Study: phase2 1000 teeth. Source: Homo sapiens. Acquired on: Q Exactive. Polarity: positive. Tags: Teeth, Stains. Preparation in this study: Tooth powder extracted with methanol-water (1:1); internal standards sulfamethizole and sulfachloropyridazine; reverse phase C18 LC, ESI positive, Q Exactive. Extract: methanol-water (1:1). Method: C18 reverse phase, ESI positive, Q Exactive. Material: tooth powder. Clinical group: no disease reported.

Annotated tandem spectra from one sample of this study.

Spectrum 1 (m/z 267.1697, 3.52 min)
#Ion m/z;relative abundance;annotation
267.1695;9999;C14H23N2O3+ precursor
252.1610;645;
250.1591;678;
249.1093;1178;
222.1495;1140;C13H20NO2+
222.1281;817;
221.1650;1487;C13H21N2O+
211.1438;907;C11H19N2O2+
155.0816;2111;C7H11N2O2+
154.1225;580;C9H16NO+
154.0859;1273;C8H12NO2+
153.1022;6826;C8H13N2O+
133.1011;571;C10H13+
109.1012;588;C8H13+
105.0336;876;C7H5O+
97.0648;1380;C6H9O+
95.0854;874;C7H11+
94.0651;634;C6H8N+
91.0544;792;C7H7+
86.0965;818;C5H12N+
84.0809;613;C5H10N+
81.0700;1078;C6H9+
Assignment: Ion formula probably C14H23N2O3+. (p = 0.88)

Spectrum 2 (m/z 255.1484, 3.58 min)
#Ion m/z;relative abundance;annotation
255.1492;9999;C16H19N2O+ precursor
238.1218;381;C16H16NO+
237.1849;338;
227.1546;212;C15H19N2+
227.1179;203;C14H15N2O+
210.1275;399;C15H16N+
196.1120;313;C14H14N+
188.1068;256;C12H14NO+
185.1074;206;C12H13N2+
177.1024;455;C10H13N2O+
164.0948;320;C9H12N2O+•
144.0809;278;C10H10N+
130.0652;276;C9H8N+
121.1010;266;C9H13+
109.1010;300;C8H13+
108.0807;265;C7H10N+
107.0853;279;C8H11+
105.0699;298;C8H9+
95.0854;503;C7H11+
91.0543;308;C7H7+
86.0964;211;C5H12N+
81.0700;330;C6H9+
Assignment: Ion formula probably C16H19N2O+. (p = 0.60)

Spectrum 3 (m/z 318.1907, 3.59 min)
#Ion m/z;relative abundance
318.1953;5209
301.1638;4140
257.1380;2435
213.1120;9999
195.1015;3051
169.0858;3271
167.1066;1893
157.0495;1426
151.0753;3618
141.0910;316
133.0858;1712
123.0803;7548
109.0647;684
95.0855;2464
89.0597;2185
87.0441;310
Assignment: Unknown.

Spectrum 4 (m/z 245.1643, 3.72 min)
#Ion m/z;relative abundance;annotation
245.1654;9999;C15H21N2O+ precursor
228.1376;893;C15H18NO+
217.1698;450;C14H21N2+
217.1347;283;
214.1229;609;C14H16NO+
203.1550;359;C13H19N2+
203.1189;294;
200.1431;1036;C14H18N+
189.1016;426;C11H13N2O+
186.1277;1165;C13H16N+
178.1230;370;C11H16NO+
175.0874;319;C10H11N2O+
172.1110;419;C12H14N+
146.0966;329;C10H12N+
136.0761;346;C8H10NO+
134.0964;505;C9H12N+
120.0811;295;C8H10N+
108.0811;341;C7H10N+
105.0701;353;C8H9+
105.0338;379;C7H5O+
94.0651;429;C6H8N+
91.0545;361;C7H7+
Assignment: Ion formula probably C15H21N2O+. (p = 0.84)

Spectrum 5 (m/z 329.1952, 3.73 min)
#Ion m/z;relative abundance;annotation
311.1846;5829;C17H27O5+
255.1225;9999;C13H19O5+
237.1485;3674;C14H21O3+
231.1128;376;
209.1536;1783;C13H21O2+
203.1177;1693;
199.0964;1771;C10H15O4+
199.0595;337;
181.0858;6908;C10H13O3+
167.1431;3086;C11H19O+
153.0911;1766;C9H13O2+
143.0339;1515;C6H7O4+
130.0650;245;
125.0959;478;C8H13O+
125.0233;2978;C6H5O3+
120.0808;253;
110.0965;414;
97.0282;249;
94.0651;230;
86.0965;348;
83.0856;253;
Assignment: The ion is C17H29O6+. (p = 0.98)

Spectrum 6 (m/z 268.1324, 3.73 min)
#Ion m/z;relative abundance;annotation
250.1774;1835;
250.1234;254;
241.1336;240;
201.1022;241;
136.0756;9999;C8H10NO+
134.0964;254;
120.0806;289;
119.0490;617;C8H7O+
107.0492;331;
105.0698;2220;C8H9+
91.0542;803;C7H7+
Assignment: Best formula C17H17NO2 as [M+H]+; not identified further.

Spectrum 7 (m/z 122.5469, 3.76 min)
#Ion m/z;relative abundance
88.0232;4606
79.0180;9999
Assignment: Unknown.

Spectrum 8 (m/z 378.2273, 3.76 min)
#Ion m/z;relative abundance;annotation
223.1329;4013;C13H19O3+
179.1066;9999;C11H15O2+
174.0913;503;C11H12NO+
135.0804;4433;C9H11O+
120.0808;1141;
107.0491;300;
Assignment: The ion is C21H32NO5+. Class: Benzene and substituted derivatives. (p = 1.00)

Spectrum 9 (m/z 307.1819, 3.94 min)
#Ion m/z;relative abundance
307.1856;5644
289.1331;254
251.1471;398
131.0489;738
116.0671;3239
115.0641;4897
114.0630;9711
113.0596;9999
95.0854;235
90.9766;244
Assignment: No annotation.

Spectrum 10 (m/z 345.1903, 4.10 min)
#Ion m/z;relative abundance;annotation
327.1795;395;
253.1438;553;C14H21O4+
207.1379;331;
197.0807;9999;C10H13O4+
179.1429;320;
169.0858;9291;C9H13O3+
167.1069;656;C10H15O2+
155.0702;294;
109.0645;223;
95.0855;330;
Assignment: Ion formula probably C17H29O7+. (p = 0.66)

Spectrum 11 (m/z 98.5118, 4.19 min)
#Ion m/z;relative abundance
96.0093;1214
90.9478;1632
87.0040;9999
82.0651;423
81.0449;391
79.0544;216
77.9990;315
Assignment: No confident match or formula.

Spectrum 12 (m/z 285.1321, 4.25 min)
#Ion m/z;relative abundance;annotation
267.1958;238;
267.1222;7358;C14H19O5+
241.1173;1232;
228.0368;1639;
172.0468;740;
161.0805;297;
159.0804;424;C11H11O+
149.0596;288;
121.0647;340;
119.0702;737;C5H11O3+
118.9715;236;
107.0490;9999;C7H7O+
101.0596;1299;C5H9O2+
83.0492;1387;C5H7O+
77.9689;2639;
Assignment: Ion C14H21O6+, likely [M+H]+ of C14H20O6; structure open. Class: Fatty Acyls. (p = 0.96).
Possible structures for C14H20O6 [M+H]+ (probability): 0.18 O=C(CCc1ccc(O)cc1)OCC(CO)(CO)CO (in silico); 0.82 not listed

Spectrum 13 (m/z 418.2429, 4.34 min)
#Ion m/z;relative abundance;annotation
401.2163;3803;C20H33O8+
329.1586;1387;C16H25O7+
311.1479;416;
255.1586;594;C14H23O4+
232.2063;353;
201.1118;9999;C10H17O4+
183.1014;2414;C10H15O3+
147.0649;3335;C6H11O4+
135.0803;342;
129.0544;4609;C6H9O3+
119.0852;304;
111.0439;3308;C6H7O2+
101.0596;1599;C5H9O2+
83.0490;288;
82.0652;1034;
Assignment: The ion is C20H36NO8+. (p = 1.00)

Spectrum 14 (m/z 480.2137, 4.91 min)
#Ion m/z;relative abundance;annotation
359.1408;335;
277.1428;744;C16H21O4+
227.0832;9999;C12H16ClO2+
173.0959;1384;C12H13O+
161.0962;266;
161.0362;487;C7H10ClO2+
143.0702;9730;C7H11O3+
135.0802;3930;C9H11O+
107.0489;309;
87.0440;554;C4H7O2+
Assignment: Ion C25H35ClNO6+, likely [M+NH4]+ of C25H31ClO6; structure open. Class: Benzene and substituted derivatives. (p = 0.97).
Possible structures for C25H31ClO6 [M+NH4]+ (probability): 0.19 C=C(C)C(=O)OCC(O)COc1ccc(C(C)(C)c2ccc(OCC(O)CCl)cc2)cc1 (in silico); 0.04 CC=CC(=O)OCC(O)COc1ccc(C(C)(C)c2ccc(OCC(O)CCl)cc2)cc1 (in silico); 0.77 not listed

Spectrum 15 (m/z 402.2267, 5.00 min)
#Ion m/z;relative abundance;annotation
247.1321;554;C15H19O3+
179.1064;4580;C11H15O2+
135.0803;1189;C9H11O+
113.0596;9999;C6H9O2+
Assignment: Ion C23H32NO5+, likely [M+NH4]+ of C23H28O5; structure open. Class: Benzene and substituted derivatives. (p = 0.99).
Possible structures for C23H28O5 [M+NH4]+ (probability): 0.20 C=C(C)C(=O)OCCOc1ccc(C(C)(C)c2ccc(OCCO)cc2)cc1 (in silico); 0.80 not listed

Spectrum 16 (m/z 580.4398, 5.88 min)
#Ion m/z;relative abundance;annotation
325.2732;8105;
307.2623;9999;C20H35O2+
263.2365;737;C18H31O+
245.2261;992;C18H29+
199.1326;2239;C11H19O3+
183.1377;2546;C11H19O2+
161.1323;350;
147.1167;354;
135.1166;375;
133.1008;424;C10H13+
133.0857;1127;C6H13O3+
123.1166;597;C9H15+
121.1011;650;C9H13+
119.0854;351;
109.1011;1163;C8H13+
99.0439;588;C5H7O2+
97.1011;530;C7H13+
95.0854;1715;C7H11+
93.0697;372;
89.0597;1849;C4H9O2+
83.0856;595;C6H11+
81.0699;1680;C6H9+
Assignment: Ion C30H62NO9+, likely [M+NH4]+ of C30H58O9; structure open. (p = 0.96).
Possible structures for C30H58O9 [M+NH4]+ (probability): 0.09 CCCCCCC(O)CC=CCCCCCCCC(=O)OCCOCCOCCOCCOCCOCCO (in silico); 0.03 CCCCCCCCC1OC1CCCCCCCC(=O)OCCOCCOCCOCCOCCOCCO (in silico); 0.88 not listed
